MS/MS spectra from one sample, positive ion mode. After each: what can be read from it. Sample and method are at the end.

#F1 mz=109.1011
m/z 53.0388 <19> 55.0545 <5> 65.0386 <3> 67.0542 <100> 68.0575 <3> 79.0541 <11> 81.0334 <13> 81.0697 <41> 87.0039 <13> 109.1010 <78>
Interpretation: The ion is C8H13+. tR 262 s.
Assigned peaks: 109.1010 precursor | 81.0697 C6H9+ (C2H4 lost) | 79.0541 C6H7+ (C2H6 lost) | 67.0542 C5H7+ (C3H6 lost) | 55.0545 C4H7+ (C4H6 lost) | 53.0388 C4H5+ (C4H8 lost)

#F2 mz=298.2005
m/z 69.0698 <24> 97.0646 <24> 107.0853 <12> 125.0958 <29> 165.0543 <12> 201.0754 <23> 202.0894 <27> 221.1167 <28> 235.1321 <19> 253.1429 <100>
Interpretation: The ion is C16H28NO4+. tR 268 s.
Assigned peaks: 253.1429 C14H21O4+ (C2H7N lost) | 235.1321 C14H19O3+ (C2H9NO lost) | 221.1167 C13H17O3+ (C3H11NO lost) | 125.0958 C8H13O+ | 107.0853 C8H11+ | 97.0646 C6H9O+ | 69.0698 C5H9+

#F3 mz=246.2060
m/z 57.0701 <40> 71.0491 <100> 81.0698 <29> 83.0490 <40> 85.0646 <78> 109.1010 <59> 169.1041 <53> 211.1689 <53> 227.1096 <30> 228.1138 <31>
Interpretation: The ion is C13H28NO3+. tR 267 s.
Assigned peaks: 211.1689 C13H23O2+ (H2O + NH3 lost) | 109.1010 C8H13+ | 85.0646 C5H9O+ | 83.0490 C5H7O+ | 81.0698 C6H9+ | 71.0491 C4H7O+ | 57.0701 C4H9+

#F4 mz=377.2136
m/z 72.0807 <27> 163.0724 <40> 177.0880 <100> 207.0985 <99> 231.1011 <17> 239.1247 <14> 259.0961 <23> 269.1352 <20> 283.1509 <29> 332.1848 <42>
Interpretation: Best structure, with high confidence: COCN(CO)c1nc(N(COC)COC)nc(N(COC)COC)n1 (C14H28N6O6, [M+H]+). Class: Organonitrogen compounds. tR 262 s.
Chance of each structure for C14H28N6O6 [M+H]+: COCN(CO)c1nc(N(COC)COC)nc(N(COC)COC)n1: 0.90 | not listed: 0.10
Assigned peaks: 283.1509 C11H19N6O3+ (C3H10O3 lost) | 207.0985 C8H11N6O+ | 177.0880 C7H9N6+ | 163.0724 C6H7N6+ | 72.0807 C4H10N+

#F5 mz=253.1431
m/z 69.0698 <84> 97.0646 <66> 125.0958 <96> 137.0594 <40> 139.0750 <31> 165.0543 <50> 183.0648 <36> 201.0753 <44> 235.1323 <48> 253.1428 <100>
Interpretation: The ion is C14H21O4+. tR 267 s.
Assigned peaks: 253.1428 precursor | 235.1323 C14H19O3+ (H2O lost) | 183.0648 C9H11O4+ (C5H10 lost) | 165.0543 C9H9O3+ (C5H12O lost) | 139.0750 C8H11O2+ | 137.0594 C8H9O2+ | 125.0958 C8H13O+ | 97.0646 C6H9O+ | 69.0698 C5H9+

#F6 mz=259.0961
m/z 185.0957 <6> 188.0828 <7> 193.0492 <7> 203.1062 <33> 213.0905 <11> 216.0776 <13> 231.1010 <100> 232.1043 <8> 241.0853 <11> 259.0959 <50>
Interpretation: The ion is C15H15O4+. tR 264 s.
Assigned peaks: 259.0959 precursor | 241.0853 C15H13O3+ (H2O lost) | 231.1010 C14H15O3+ (CO lost) | 216.0776 C13H12O3+• | 213.0905 C14H13O2+ (CH2O2 lost) | 203.1062 C13H15O2+ (C2O2 lost) | 193.0492 C10H9O4+ (C5H6 lost) | 185.0957 C13H13O+ (C2H2O3 lost)

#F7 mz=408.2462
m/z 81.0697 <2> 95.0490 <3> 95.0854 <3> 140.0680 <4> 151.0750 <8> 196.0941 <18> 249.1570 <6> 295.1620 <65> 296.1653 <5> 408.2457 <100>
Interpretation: C19H35N3NaO5+; most likely C19H35N3O5 as [M+Na]+. No structure assigned. tR 267 s.
Assigned peaks: 408.2457 precursor | 295.1620 C13H24N2NaO4+ | 249.1570 C12H22N2NaO2+ | 196.0941 C8H15NNaO3+ | 151.0750 C9H11O2+ | 140.0680 C5H11NNaO2+ | 95.0854 C7H11+ | 95.0490 C6H7O+

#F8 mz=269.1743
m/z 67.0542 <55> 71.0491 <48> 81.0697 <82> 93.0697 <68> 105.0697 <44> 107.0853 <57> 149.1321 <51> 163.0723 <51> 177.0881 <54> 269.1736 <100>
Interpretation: The ion is C15H25O4+. tR 263 s.
Assigned peaks: 269.1736 precursor | 149.1321 C11H17+ | 107.0853 C8H11+ | 105.0697 C8H9+ | 93.0697 C7H9+ | 81.0697 C6H9+ | 71.0491 C4H7O+ | 67.0542 C5H7+

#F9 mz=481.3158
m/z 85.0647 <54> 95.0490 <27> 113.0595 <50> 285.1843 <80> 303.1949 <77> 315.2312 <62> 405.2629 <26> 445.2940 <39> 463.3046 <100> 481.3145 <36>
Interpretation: C27H45O7+; most likely C27H44O7 as [M+H]+. No structure assigned. Class: Steroids and steroid derivatives. tR 262 s.
Assigned peaks: 481.3145 precursor | 463.3046 C27H43O6+ (H2O lost) | 445.2940 C27H41O5+ (2 H2O lost) | 405.2629 C24H37O5+ (C3H8O2 lost) | 315.2312 C21H31O2+ | 303.1949 C19H27O3+ | 113.0595 C6H9O2+ | 95.0490 C6H7O+ | 85.0647 C5H9O+

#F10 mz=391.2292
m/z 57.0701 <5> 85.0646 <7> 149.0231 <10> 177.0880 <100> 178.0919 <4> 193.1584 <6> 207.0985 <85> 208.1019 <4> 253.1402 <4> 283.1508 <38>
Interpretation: Putatively Hexa(methoxymethyl)melamine (C15H30N6O6, [M+H]+): c1(N(COC)COC)nc(N(COC)COC)nc(N(COC)COC)n1. Class: Organic nitrogen compounds / Organonitrogen compounds. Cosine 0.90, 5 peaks. tR 261 s.
Assigned peaks: 207.0985 C8H11N6O+ | 177.0880 C7H9N6+

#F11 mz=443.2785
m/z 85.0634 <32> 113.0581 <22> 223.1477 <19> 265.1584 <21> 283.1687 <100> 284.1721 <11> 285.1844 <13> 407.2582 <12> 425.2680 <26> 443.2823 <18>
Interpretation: The ion is C27H39O5+. Class: Steroids and steroid derivatives. tR 266 s.
Assigned peaks: 443.2823 precursor | 425.2680 C27H37O4+ (H2O lost) | 407.2582 C27H35O3+ (2 H2O lost) | 285.1844 C19H25O2+ | 283.1687 C19H23O2+ | 265.1584 C19H21O+ | 223.1477 C17H19+

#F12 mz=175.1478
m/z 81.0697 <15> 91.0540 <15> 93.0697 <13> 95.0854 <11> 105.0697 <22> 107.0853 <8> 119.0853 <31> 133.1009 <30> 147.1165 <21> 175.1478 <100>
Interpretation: The ion is C13H19+. tR 265 s.
Assigned peaks: 175.1478 precursor | 147.1165 C11H15+ (C2H4 lost) | 133.1009 C10H13+ (C3H6 lost) | 119.0853 C9H11+ (C4H8 lost) | 107.0853 C8H11+ (C5H8 lost) | 105.0697 C8H9+ (C5H10 lost) | 95.0854 C7H11+ (C6H8 lost) | 93.0697 C7H9+ (C6H10 lost) | 91.0540 C7H7+ (C6H12 lost) | 81.0697 C6H9+ (C7H10 lost)

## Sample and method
Source: Alternaria
Acquired on: Q Exactive
Study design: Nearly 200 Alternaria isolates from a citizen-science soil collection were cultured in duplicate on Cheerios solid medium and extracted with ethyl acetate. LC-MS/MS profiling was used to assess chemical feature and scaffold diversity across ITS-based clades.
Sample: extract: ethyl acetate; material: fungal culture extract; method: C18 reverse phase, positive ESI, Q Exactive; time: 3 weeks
Dataset: Chemical and Genetic Fungal Diversity
Repository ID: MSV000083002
